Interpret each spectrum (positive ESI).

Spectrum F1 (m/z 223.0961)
strong (>30%): 147.0438 [C9H7O2+] 154.0319 181.0855 [C10H13O3+] 196.0424 223.0953 [C12H15O4+ (precursor)]
medium (5-30%): 58.0653 71.0492 [C4H7O+] 93.0698 [C7H9+] 111.0439 [C6H7O2+] 113.0597 [C6H9O2+] 113.9636 117.0697 [C9H9+] 119.0490 [C8H7O+] 119.0855 [C9H11+] 121.0647 [C8H9O+] 131.9739 141.9585 145.0649 [C10H9O+] 148.0472 149.0231 [C8H5O3+] 159.9690 163.0745 [C10H11O2+] 177.0904 [C11H13O2+] 178.1225 182.0271 205.0843 205.1204 206.0798
Identity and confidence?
Likely formula C12H14O4 ([M+H]+, ion C12H15O4+). Retention 2.8 min.

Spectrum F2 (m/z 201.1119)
strong (>30%): 137.0959 [C9H13O+] 165.0907 [C10H13O2+] 183.1015 [C10H15O3+] 201.1117 [C10H17O4+ (precursor)]
medium (5-30%): 79.0541 [C6H7+] 81.0698 [C6H9+] 91.0540 [C7H7+] 93.0697 [C7H9+] 95.0854 [C7H11+] 97.0647 [C6H9O+] 109.1010 [C8H13+] 119.0854 [C9H11+] 121.0646 [C8H9O+] 121.1010 [C9H13+] 123.0439 [C7H7O2+] 123.0802 [C8H11O+] 131.9741 139.0751 [C8H11O2+] 141.0543 [C7H9O3+] 147.0802 [C10H11O+] 155.1066 [C9H15O2+] 156.0474 166.0941 169.0492 177.9797
weak (<5%): 67.0542 [C5H7+] 69.0335 [C4H5O+] 149.9847
Annotation?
Composition C10H17O4+; not identified further. Retention 2.8 min.

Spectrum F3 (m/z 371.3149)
strong (>30%): 101.0596 [C5H9O2+] 111.0439 [C6H7O2+] 129.0544 [C6H9O3+] 147.0649 [C6H11O4+]
medium (5-30%): 55.0544 [C4H7+] 57.0701 [C4H9+] 71.0855 [C5H11+] 89.0596 97.1011 123.0800
weak (<5%): 69.0699 [C5H9+] 69.9806 83.0489 90.0549 95.0491 115.0863 141.0906 148.0685 161.0918 165.1271
Best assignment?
Formula C22H42O4, ion [M+H]+. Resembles Di(2-ethylhexyl) adipate (C(C)CCC(CC)COC(=O)CCCCC(=O)OCC(CC)CCCC) but not peak for peak; possibly an isomer. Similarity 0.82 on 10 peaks. Retention 2.8 min.

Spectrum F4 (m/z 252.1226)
strong (>30%): 177.0544 [C10H9O3+]
medium (5-30%): 145.0282 178.0577 236.0913 [C12H14NO4+] 252.1226 [C13H18NO4+ (precursor)]
What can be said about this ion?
Composition C13H18NO4+; not identified further. Retention 2.8 min.

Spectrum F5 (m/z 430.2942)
strong (>30%): 214.1070 [C10H16NO4+] 412.2837 [C26H38NO3+]
medium (5-30%): 161.1322 [C12H17+] 163.1479 [C12H19+] 170.1173 [C9H16NO2+] 182.1173 [C10H16NO2+] 186.0872 196.0966 [C10H14NO3+] 196.1328 [C11H18NO2+] 215.1106 217.1948 [C16H25+] 294.1671 316.2273 [C20H30NO2+] 340.2260 [C22H30NO2+] 358.2369 [C22H32NO3+] 394.2726 [C26H36NO2+] 413.2864 430.2947 [C26H40NO4+ (precursor)]
weak (<5%): 105.0698 [C8H9+] 119.0854 [C9H11+] 145.1016 [C11H13+] 213.1645 225.1641 [C17H21+] 243.1740 [C17H23O+] 271.2055 355.2139 384.2870 388.2855
Annotation?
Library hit: CCC(C)c1c(O)c(C(=O)C2C3C(C)CC(C)CC3C=CC2C2(C)OC2C)c(O)n1C; C26H39NO4; [M+H]+. Retention 2.8 min.

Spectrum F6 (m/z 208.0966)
strong (>30%): 108.0442 [C6H6NO+] 120.0806 [C8H10N+] 166.0860 [C9H12NO2+]
medium (5-30%): 55.0545 [C4H7+] 80.0494 [C5H6N+] 83.0490 [C5H7O+] 84.9596 101.0596 [C5H9O2+] 122.0598 [C7H8NO+] 143.9967 148.0754 [C9H10NO+] 150.0911 [C9H12NO+] 162.0910 [C10H12NO+] 180.1016 [C10H14NO2+] 191.0699 [C11H11O3+] 208.0964 [C11H14NO3+ (precursor)]
weak (<5%): 121.0839 125.9859
Identity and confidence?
Composition C11H14NO3+; not identified further. Retention 2.9 min.

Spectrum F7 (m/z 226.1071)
strong (>30%): 180.1016 [C10H14NO2+] 208.0964 [C11H14NO3+]
medium (5-30%): 80.0493 [C5H6N+] 101.0596 [C5H9O2+] 108.0442 [C6H6NO+] 122.0598 [C7H8NO+] 150.0911 [C9H12NO+] 162.0908 [C10H12NO+] 163.0723 165.0886 181.1053 184.0964 [C9H14NO3+] 198.1122 [C10H16NO3+] 207.0649 226.1069 [C11H16NO4+ (precursor)]
weak (<5%): 55.0544 [C4H7+] 83.0489 120.0806 [C8H10N+] 134.0963 [C9H12N+] 148.0754 152.1068
Identity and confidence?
Composition C11H16NO4+; not identified further. Retention 2.9 min.

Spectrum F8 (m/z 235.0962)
strong (>30%): 191.0699 [C11H11O3+] 217.0852 [C13H13O3+] 235.0963 [C13H15O4+ (precursor)]
medium (5-30%): 93.0697 [C7H9+] 111.0439 [C6H7O2+] 120.0806 121.0647 [C8H9O+] 139.0386 [C7H7O3+] 147.0438 [C9H7O2+] 147.1166 [C11H15+] 157.0856 157.1007 [C12H13+] 159.1165 161.0959 [C11H13O+] 175.0386 [C10H7O3+] 175.0751 [C11H11O2+] 175.1113 176.0690 179.1065 [C11H15O2+] 185.0593 [C12H9O2+] 189.0548 [C11H9O3+] 189.0906 [C12H13O2+] 189.1268 193.1222 207.0641 [C11H11O4+] 216.1012 217.0516 218.0829
Best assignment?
Level 4: C13H14O4 | [M+H]+. Retention 2.9 min.

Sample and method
Species: Alternaria
MS platform: Q Exactive
Sample: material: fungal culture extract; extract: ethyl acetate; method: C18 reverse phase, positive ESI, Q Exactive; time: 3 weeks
Title: Chemical and Genetic Fungal Diversity
Tags: LCMS, ALTERNARIA
